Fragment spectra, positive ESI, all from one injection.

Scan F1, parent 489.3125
(57.0705,26) (C4H9+); (90.9767,1); (95.0494,3); (141.0100,1); (147.1164,2); (189.0309,1)
(217.0411,1); (235.0518,1); (247.0513,1); (265.0620,64) (C13H14O4P+); (321.1245,69) (C17H22O4P+ loss of C12H24); (377.1871,100) (C21H30O4P+ loss of C8H16)
(433.2498,13) (C25H38O4P+ loss of C4H8)
Likely formula C29H45O4P ([M+H]+, ion C29H46O4P+). Elutes at 6.4 min.
Ranked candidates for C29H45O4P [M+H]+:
- bis(2,4-ditert-butylphenyl) methyl phosphate, COP(=O)(Oc1ccc(C(C)(C)C)cc1C(C)(C)C)Oc1ccc(C(C)(C)C)cc1C(C)(C)C 0.30
- Cc1cc(C(C)(C)C)c(OP(=O)(O)Oc2ccc(C(C)(C)C)cc2C(C)(C)C)c(C(C)(C)C)c1 (in silico) 0.08
- other 0.62

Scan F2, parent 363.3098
(57.0705,40) (C4H9+); (69.0705,3) (C5H9+); (71.0861,34) (C5H11+); (73.0653,4) (C4H9O+); (85.1016,18) (C6H13+); (89.0601,100)
(90.9768,3); (97.1015,2) (C7H13+); (99.1169,2) (C7H15+); (107.0703,6) (C4H11O3+); (133.0858,24); (151.0965,3) (C6H15O4+)
(177.1118,2); (195.1224,7) (C8H19O5+ loss of C12H24)
C20H42O5, seen as [M+H]+. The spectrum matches 3,6,9,12-Tetraoxatetracosan-1-ol, CCCCCCCCCCCCOCCOCCOCCOCCO (MSI level 2). Branching and double-bond position are not determined by this spectrum. Elutes at 6.0 min.

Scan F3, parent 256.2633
(57.0706,11) (C4H9+ loss of C12H25NO); (69.0704,2) (C5H9+ loss of C11H25NO); (71.0862,4) (C5H11+ loss of C11H23NO); (74.0606,5) (C3H8NO+ loss of C13H26); (80.9483,2); (83.0860,1) (C6H11+ loss of C10H23NO)
(85.1015,2) (C6H13+ loss of C10H21NO); (88.0762,16) (C4H10NO+ loss of C12H24); (97.1016,2) (C7H13+ loss of C9H21NO); (102.0917,10) (C5H12NO+ loss of C11H22); (112.0220,1); (116.1075,3) (C6H14NO+ loss of C10H20)
(143.9937,3); (256.2634,100) (C16H34NO+ precursor)
Palmitamide, C16H33NO, [M+H]+, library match (level 2). SMILES CCCCCCCCCCCCCCCC(N)=O In shorthand, FA 16:0 amide. Branching and double-bond position are not determined by this spectrum. Elutes at 6.2 min.

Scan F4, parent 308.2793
(57.0704,28) (C4H9+); (57.0732,6); (71.0860,30) (C5H11+); (85.1015,19) (C6H13+); (89.0601,100); (112.0059,6)
(133.0859,24); (151.0959,28) (C6H15O4+ loss of C10H23N); (218.0145,78); (268.9796,9); (285.0098,37); (289.8173,7)
(303.0173,8); (303.3102,7)
Ion formula C16H38NO4+; adduct and structure open. This ion alone may not settle the call. Elutes at 6.3 min.

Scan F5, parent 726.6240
(57.0704,18) (C4H9+); (59.0498,13) (C3H7O+); (74.0970,100) (C4H12N+); (95.0859,11) (C7H11+); (218.0961,74); (303.3099,10)
(524.5120,6); (547.6005,5); (591.9657,7)
Formula C43H83NO7 ([M+H]+), rings plus double bonds: 3. No structure assigned. Elutes at 7.2 min.

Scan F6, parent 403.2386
(57.0705,40) (C4H9+); (74.0968,4); (80.9483,3); (82.9453,2); (91.0544,2); (95.0495,11)
(141.0101,2); (147.1169,3); (159.0208,2); (219.7619,4); (235.0232,2); (235.0515,100) (C12H12O3P+ loss of C12H24)
(291.1140,71) (C16H20O3P+ loss of C8H16); (347.1765,44) (C20H28O3P+ loss of C4H8)
Likely formula C24H35O3P ([M+H]+, ion C24H36O3P+). Elutes at 6.8 min.
Ranked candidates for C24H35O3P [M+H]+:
- CC(C)(C)c1ccc(OP(O)Oc2ccc(C(C)(C)C)cc2C(C)(C)C)cc1 0.12
- CC(C)(C)c1ccc(OP(O)Oc2ccccc2C(C)(C)C)c(C(C)(C)C)c1 0.09
- CCCCOP(Oc1ccc(C(C)(C)C)cc1)Oc1ccc(C(C)(C)C)cc1 (in silico) 0.04
- other 0.75

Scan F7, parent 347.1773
(57.0705,44) (C4H9+); (89.0601,4); (91.0545,4); (95.0495,20); (141.0096,3); (159.0205,2)
(174.1284,2); (224.7815,2); (224.8051,2); (235.0239,2); (235.0516,100) (C12H12O3P+ loss of C8H16); (235.0793,3)
(291.1141,37) (C16H20O3P+ loss of C4H8); (347.1748,7) (C20H28O3P+ precursor)
Likely formula C20H27O3P ([M+H]+, ion C20H28O3P+). Likely class: Benzene and substituted derivatives. Elutes at 6.8 min.
Ranked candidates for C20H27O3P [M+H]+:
- CC(C)(C)c1ccc(O[PH](=O)Oc2ccc(C(C)(C)C)cc2)cc1 (in silico) 0.11
- bis(4-butan-2-ylphenyl) hydrogen phosphite, CCC(C)c1ccc(OP(O)Oc2ccc(C(C)CC)cc2)cc1 0.06
- bis(3-tert-butylphenyl) hydrogen phosphite, CC(C)(C)c1cccc(OP(O)Oc2cccc(C(C)(C)C)c2)c1 0.04
- CC(C)(C)c1ccccc1O[PH](=O)Oc1ccccc1C(C)(C)C (in silico) 0.03
- (4-tert-butylphenoxy)-(4-tert-butylphenyl)phosphinic acid, CC(C)(C)c1ccc(OP(=O)(O)c2ccc(C(C)(C)C)cc2)cc1 0.03
- other 0.73

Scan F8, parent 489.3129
(57.0705,32) (C4H9+); (80.9483,6); (90.9772,6); (149.0192,5); (158.9641,3); (189.0307,6) (C7H10O4P+)
(220.1521,19); (265.0621,83) (C13H14O4P+); (279.9225,3); (301.3069,3); (321.0816,3); (321.1248,69) (C17H22O4P+ loss of C12H24)
(377.1873,100) (C21H30O4P+ loss of C8H16); (433.2498,13) (C25H38O4P+ loss of C4H8)
Likely formula C29H45O4P ([M+H]+, ion C29H46O4P+). Elutes at 6.8 min.
Ranked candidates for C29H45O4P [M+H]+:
- bis(2,4-ditert-butylphenyl) methyl phosphate, COP(=O)(Oc1ccc(C(C)(C)C)cc1C(C)(C)C)Oc1ccc(C(C)(C)C)cc1C(C)(C)C 0.30
- Cc1cc(C(C)(C)C)c(OP(=O)(O)Oc2ccc(C(C)(C)C)cc2C(C)(C)C)c(C(C)(C)C)c1 (in silico) 0.08
- other 0.62

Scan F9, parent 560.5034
(55.0369,6); (60.0451,15) (C2H6NO+); (74.0968,18) (C4H12N+); (81.0706,7) (C6H9+); (86.9215,6); (95.0857,17) (C7H11+)
(109.1018,7) (C8H13+); (121.1005,8) (C9H13+); (123.1167,6) (C9H15+); (270.2831,6); (377.8513,7); (443.4930,6)
(542.4930,21) (C36H64NO2+ loss of H2O); (560.5030,100) (C36H66NO3+ precursor)
Ion formula C36H66NO3+; adduct and structure open. Elutes at 6.3 min.

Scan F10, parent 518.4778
(57.0705,8) (C4H9+); (71.0861,5) (C5H11+); (74.0969,8); (85.1013,5) (C6H13+); (89.0599,5); (95.0858,3)
(149.0186,3); (217.9097,22); (217.9368,8); (227.2003,58) (C14H27O2+); (255.2316,100) (C16H31O2+); (276.9017,3)
(303.3253,3); (458.1184,2)
Likely formula C30H60O5 ([M+NH4]+, ion C30H64NO5+). Elutes at 6.5 min.
Ranked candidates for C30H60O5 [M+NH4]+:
- 2-[2-(2-dodecoxyethoxy)ethoxy]ethyl dodecanoate, CCCCCCCCCCCCOCCOCCOCCOC(=O)CCCCCCCCCCC 0.21
- CCCCCCCCCCCCCC(=O)OCCOCCOCCOCCCCCCCCCC (in silico) 0.10
- other 0.69

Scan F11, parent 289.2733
(57.0705,100) (C4H9+); (71.0861,80) (C5H11+); (85.1016,41) (C6H13+); (89.0601,39); (95.0860,2); (107.0703,21) (C4H11O3+ loss of C13H26)
(113.1327,2); (124.0870,2); (166.0968,3); (191.1788,5) (C14H23+ loss of C3H14O3); (199.1464,2)
Likely formula C17H36O3 ([M+H]+, ion C17H37O3+). Elutes at 6.0 min.
Ranked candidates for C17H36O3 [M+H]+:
- 2-(2-tridecoxyethoxy)ethanol, CCCCCCCCCCCCCOCCOCCO 0.27
- other 0.73

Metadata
Acquired on: Q Exactive HF
Run type: blank
Method: Q Exactive HF
Data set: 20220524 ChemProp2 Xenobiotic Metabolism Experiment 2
